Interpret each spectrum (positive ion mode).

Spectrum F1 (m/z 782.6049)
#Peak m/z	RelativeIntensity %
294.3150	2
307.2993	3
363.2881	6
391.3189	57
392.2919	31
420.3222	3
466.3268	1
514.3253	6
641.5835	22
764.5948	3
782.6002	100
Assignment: Ion C45H85NO7P+, likely [M+H]+ of C45H84NO7P; structure open. Likely class: Glycerophospholipids. Estimated probability 0.95. Elutes at 474 s.
Peaks: 307.2993 C21H39O+; 363.2881 C23H39O3+; 391.3189 C25H43O3+; 420.3222 C22H47NO4P+; 514.3253 C27H49NO6P+; 641.5835 C43H77O3+; 764.5948 C45H83NO6P+ (loss of H2O); 782.6002 C45H85NO7P+ (precursor)

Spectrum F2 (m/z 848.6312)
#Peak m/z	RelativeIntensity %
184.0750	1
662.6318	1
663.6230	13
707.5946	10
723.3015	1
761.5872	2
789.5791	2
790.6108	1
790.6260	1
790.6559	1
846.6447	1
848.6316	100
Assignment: [M+H]+ of PS 40:0, C46H90NO10P (rule-based lipid annotation). Sum composition; the individual chains are not resolved. Elutes at 474 s.
Peaks: 707.5946 C40H84O7P+; 790.6260 C44H89NO8P+ (loss of C2H2O2); 848.6316 C46H91NO10P+ (precursor)

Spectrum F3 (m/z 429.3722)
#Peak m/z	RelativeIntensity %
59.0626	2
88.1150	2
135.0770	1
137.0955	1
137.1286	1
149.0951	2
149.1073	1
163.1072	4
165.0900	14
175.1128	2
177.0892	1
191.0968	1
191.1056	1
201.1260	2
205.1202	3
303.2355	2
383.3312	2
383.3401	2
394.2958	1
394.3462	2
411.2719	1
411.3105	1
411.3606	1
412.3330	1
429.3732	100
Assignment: Ion formula C29H49O2+; adduct and structure open. Estimated probability 0.98. Elutes at 475 s.
Peaks: 137.0955 C9H13O+; 149.0951 C10H13O+; 165.0900 C10H13O2+; 175.1128 C12H15O+; 191.1056 C12H15O2+; 201.1260 C14H17O+; 383.3312 C27H43O+ (loss of C2H6O); 411.3606 C29H47O+ (loss of H2O); 429.3732 C29H49O2+ (precursor)

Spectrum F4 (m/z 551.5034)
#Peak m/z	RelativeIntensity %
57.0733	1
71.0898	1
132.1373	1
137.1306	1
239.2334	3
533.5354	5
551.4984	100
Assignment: Unassigned. Elutes at 475 s.

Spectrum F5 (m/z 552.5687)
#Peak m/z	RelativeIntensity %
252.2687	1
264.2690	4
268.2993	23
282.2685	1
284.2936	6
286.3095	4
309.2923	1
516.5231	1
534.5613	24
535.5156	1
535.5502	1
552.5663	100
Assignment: Ion C36H74NO2+, likely [M+H]+ of C36H73NO2; structure open. Estimated probability 0.98. Elutes at 477 s.
Possible structures for C36H73NO2 [M+H]+ (probability): N-[(2S,3R)-3-hydroxyoctadecan-2-yl]octadecanamide, CCCCCCCCCCCCCCCCCC(=O)NC(C)C(O)CCCCCCCCCCCCCCC (0.30); N-(12-hydroxyoctadecyl)octadecanamide, CCCCCCCCCCCCCCCCCC(=O)NCCCCCCCCCCCC(O)CCCCCC (0.04); other (0.66)
Peaks: 264.2690 C18H34N+; 268.2993 C18H38N+; 284.2936 C18H38NO+; 286.3095 C18H40NO+; 534.5613 C36H72NO+ (loss of H2O); 552.5663 C36H74NO2+ (precursor)

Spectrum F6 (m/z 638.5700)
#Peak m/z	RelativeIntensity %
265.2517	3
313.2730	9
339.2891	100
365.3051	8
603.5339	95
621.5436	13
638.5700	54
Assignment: Level 3: DG 18:1_18:1 | C39H72O5 | [M+NH4]+. Double-bond positions are not determined. Elutes at 478 s.
Peaks: 313.2730 C19H37O3+; 339.2891 C21H39O3+; 365.3051 C23H41O3+; 603.5339 C39H71O4+ (loss of H2O + NH3); 621.5436 C39H73O5+ (loss of NH3); 638.5700 C39H76NO5+ (precursor)

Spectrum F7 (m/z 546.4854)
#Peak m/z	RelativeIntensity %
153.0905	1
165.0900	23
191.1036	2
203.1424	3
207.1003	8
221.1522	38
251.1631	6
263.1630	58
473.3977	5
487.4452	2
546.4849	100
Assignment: Ion formula C35H64NO3+; adduct and structure open. Likely class: Prenol lipids. Estimated probability 0.99. Elutes at 480 s.
Peaks: 165.0900 C10H13O2+; 203.1424 C14H19O+; 207.1003 C12H15O3+; 221.1522 C14H21O2+; 251.1631 C15H23O3+; 263.1630 C16H23O3+; 473.3977 C31H53O3+ (loss of C4H11N); 546.4849 C35H64NO3+ (precursor)

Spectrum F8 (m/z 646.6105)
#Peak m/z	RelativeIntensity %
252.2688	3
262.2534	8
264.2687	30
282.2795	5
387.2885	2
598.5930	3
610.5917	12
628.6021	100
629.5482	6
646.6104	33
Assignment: Level 3: Cer 18:1;O2/24:2 | C42H79NO3 | [M+H]+. Elutes at 480 s.
Peaks: 262.2534 C18H32N+; 264.2687 C18H34N+; 282.2795 C18H36NO+; 610.5917 C42H76NO+ (loss of 2 H2O); 628.6021 C42H78NO2+ (loss of H2O); 646.6104 C42H80NO3+ (precursor)

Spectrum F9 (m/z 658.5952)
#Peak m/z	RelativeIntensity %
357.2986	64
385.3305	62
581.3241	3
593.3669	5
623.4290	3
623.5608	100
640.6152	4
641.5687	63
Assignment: Best formula C39H76O6 as [M+NH4]+; not identified further. Elutes at 480 s.
Peaks: 357.2986 C21H41O4+; 385.3305 C23H45O4+; 623.5608 C39H75O5+ (loss of H2O + NH3); 641.5687 C39H77O6+ (loss of NH3)

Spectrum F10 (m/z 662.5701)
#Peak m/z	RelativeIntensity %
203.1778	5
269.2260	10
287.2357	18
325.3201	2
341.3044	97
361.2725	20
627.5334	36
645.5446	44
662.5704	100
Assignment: Level 3: DG 18:0_20:4 | C41H72O5 | [M+NH4]+. Chain lengths come from the fragments; sn-positions and double-bond positions are open. Elutes at 481 s.
Peaks: 203.1778 C15H23+; 269.2260 C20H29+; 287.2357 C20H31O+; 341.3044 C21H41O3+; 361.2725 C23H37O3+; 627.5334 C41H71O4+ (loss of H2O + NH3); 645.5446 C41H73O5+ (loss of NH3); 662.5704 C41H76NO5+ (precursor)

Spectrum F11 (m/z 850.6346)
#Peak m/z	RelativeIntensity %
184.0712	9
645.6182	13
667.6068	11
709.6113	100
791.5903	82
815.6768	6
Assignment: Level 4: C49H89NO8P+. Elutes at 482 s.
Peaks: 645.6182 C43H81O3+; 709.6113 C47H81O4+; 791.5903 C47H84O7P+ (loss of C2H5NO)

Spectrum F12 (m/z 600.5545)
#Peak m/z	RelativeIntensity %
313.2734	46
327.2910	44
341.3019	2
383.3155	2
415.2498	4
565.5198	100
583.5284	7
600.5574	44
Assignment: Level 3: DG 16:0_17:0 | C36H70O5 | [M+NH4]+. Elutes at 483 s.
Peaks: 313.2734 C19H37O3+; 327.2910 C20H39O3+; 565.5198 C36H69O4+ (loss of H2O + NH3); 583.5284 C36H71O5+ (loss of NH3); 600.5574 C36H74NO5+ (precursor)

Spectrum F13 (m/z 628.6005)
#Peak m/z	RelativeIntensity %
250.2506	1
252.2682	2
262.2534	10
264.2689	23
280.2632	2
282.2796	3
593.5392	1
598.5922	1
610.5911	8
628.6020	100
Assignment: Ion formula C42H78NO2+; adduct and structure open. Estimated probability 0.99. Elutes at 483 s.
Peaks: 252.2682 C17H34N+; 262.2534 C18H32N+; 264.2689 C18H34N+; 280.2632 C18H34NO+; 282.2796 C18H36NO+; 598.5922 C41H76NO+ (loss of CH2O); 610.5911 C42H76NO+ (loss of H2O); 628.6020 C42H78NO2+ (precursor)

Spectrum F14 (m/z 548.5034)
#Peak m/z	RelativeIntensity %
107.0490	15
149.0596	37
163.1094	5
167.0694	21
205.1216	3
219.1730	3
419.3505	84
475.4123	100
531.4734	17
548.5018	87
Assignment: Ion formula C35H66NO3+; adduct and structure open. Estimated probability 1.00. Elutes at 485 s.
Peaks: 107.0490 C7H7O+; 149.0596 C9H9O2+; 167.0694 C9H11O3+; 419.3505 C27H47O3+; 475.4123 C31H55O3+ (loss of C4H11N); 531.4734 C35H63O3+ (loss of NH3); 548.5018 C35H66NO3+ (precursor)

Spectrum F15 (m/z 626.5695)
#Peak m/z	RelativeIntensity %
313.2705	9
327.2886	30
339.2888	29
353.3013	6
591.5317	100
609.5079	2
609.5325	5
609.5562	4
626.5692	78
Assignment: [M+NH4]+ of DG 17:0_18:1, C38H72O5 (rule-based lipid annotation). Double-bond positions are not determined. Elutes at 485 s.
Peaks: 327.2886 C20H39O3+; 339.2888 C21H39O3+; 591.5317 C38H71O4+ (loss of H2O + NH3); 626.5692 C38H76NO5+ (precursor)

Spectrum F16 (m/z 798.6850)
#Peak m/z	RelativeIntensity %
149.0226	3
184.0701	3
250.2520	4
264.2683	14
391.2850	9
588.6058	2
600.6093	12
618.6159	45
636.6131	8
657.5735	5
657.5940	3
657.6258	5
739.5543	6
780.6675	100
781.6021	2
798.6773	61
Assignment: Ion C47H92NO8+, likely [M+H]+ of C47H91NO8; structure open. Estimated probability 0.97. Elutes at 486 s.
Peaks: 250.2520 C17H32N+; 264.2683 C18H34N+; 391.2850 C24H39O4+; 600.6093 C41H78NO+; 618.6159 C41H80NO2+; 780.6675 C47H90NO7+ (loss of H2O); 798.6773 C47H92NO8+ (precursor)

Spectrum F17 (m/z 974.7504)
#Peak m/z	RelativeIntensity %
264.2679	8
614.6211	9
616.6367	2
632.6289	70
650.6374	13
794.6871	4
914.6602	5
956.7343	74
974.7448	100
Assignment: Ion C54H104NO13+, likely [M+H]+ of C54H103NO13; structure open. Likely class: Sphingolipids. Estimated probability 1.00. Elutes at 487 s.
Peaks: 264.2679 C18H34N+; 614.6211 C42H80NO+; 632.6289 C42H82NO2+; 794.6871 C48H92NO7+; 956.7343 C54H102NO12+ (loss of H2O); 974.7448 C54H104NO13+ (precursor)

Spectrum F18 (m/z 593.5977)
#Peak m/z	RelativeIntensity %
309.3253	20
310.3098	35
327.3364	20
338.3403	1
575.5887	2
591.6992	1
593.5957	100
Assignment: Ion formula C38H77N2O2+; adduct and structure open. Likely class: Fatty Acyls. Estimated probability 1.00. Elutes at 488 s.
Peaks: 309.3253 C20H41N2+; 310.3098 C20H40NO+; 327.3364 C20H43N2O+; 575.5887 C38H75N2O+ (loss of H2O); 593.5957 C38H77N2O2+ (precursor)

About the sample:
Species: Homo sapiens
Strain: GSC 8-11
Genotype: scrambled shRNA control
Material: cultured cells
Dataset: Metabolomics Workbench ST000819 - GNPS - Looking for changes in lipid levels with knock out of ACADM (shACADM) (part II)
